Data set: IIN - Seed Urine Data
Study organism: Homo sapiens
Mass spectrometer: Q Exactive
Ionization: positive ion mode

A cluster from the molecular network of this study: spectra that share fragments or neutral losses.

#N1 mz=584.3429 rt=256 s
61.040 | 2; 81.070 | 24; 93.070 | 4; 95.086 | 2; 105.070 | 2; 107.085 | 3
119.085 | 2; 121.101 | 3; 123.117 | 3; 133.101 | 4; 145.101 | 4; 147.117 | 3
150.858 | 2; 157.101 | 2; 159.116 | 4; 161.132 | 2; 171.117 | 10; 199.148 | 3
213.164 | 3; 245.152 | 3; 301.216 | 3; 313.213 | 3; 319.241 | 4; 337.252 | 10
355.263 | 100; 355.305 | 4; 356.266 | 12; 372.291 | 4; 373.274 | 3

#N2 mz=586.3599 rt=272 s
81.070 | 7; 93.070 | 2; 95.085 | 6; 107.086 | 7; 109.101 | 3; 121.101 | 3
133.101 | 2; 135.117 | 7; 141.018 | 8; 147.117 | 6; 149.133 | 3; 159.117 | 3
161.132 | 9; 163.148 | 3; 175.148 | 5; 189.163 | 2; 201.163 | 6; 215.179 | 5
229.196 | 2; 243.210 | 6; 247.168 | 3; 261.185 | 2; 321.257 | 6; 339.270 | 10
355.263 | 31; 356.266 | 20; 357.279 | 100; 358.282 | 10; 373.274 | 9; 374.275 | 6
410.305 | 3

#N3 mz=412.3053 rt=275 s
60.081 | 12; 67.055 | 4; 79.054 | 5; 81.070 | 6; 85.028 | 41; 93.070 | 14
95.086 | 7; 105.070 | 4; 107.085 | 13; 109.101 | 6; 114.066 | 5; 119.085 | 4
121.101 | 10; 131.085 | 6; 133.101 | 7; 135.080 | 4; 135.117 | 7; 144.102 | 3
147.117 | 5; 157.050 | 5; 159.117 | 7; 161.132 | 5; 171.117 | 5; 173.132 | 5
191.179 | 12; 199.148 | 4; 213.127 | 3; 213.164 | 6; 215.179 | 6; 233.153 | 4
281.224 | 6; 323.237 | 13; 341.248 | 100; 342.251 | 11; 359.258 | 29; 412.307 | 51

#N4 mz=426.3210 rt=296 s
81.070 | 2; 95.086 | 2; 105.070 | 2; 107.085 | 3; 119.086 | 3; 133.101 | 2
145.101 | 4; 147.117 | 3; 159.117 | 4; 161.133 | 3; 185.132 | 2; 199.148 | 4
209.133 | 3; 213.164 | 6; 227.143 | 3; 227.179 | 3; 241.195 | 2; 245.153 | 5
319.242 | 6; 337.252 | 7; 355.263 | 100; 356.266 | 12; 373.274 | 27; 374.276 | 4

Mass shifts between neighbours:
N1 - N4: 158.022 (+C6H6O5)
N4 - N3: 14.016 (+CH2)
N2 - N1: 2.017 (+H2)

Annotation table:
N4: [M+NH4]+, C24H40O5, CC(CCC(=O)O)C1CCC2C3C(O)CC4CC(O)CCC4(C)C3CC(O)C12C, cholic acid [level 2]. Class: Lipids and lipid-like molecules > Steroids and steroid derivatives.
N1: Ion C30H50NO10+, likely [M+NH4]+ of C30H46O10; structure open. Class: Steroids and steroid derivatives.
N3: Fragments: 359.258 C23H35O3+, 341.248 C23H33O2+, 85.028 C4H5O2+. Lipid: CAR 16:2;O (C23H41NO5, [M+H]+).
N2: Ion C30H52NO10+, likely [M+NH4]+ of C30H48O10; structure open. Class: Steroids and steroid derivatives.
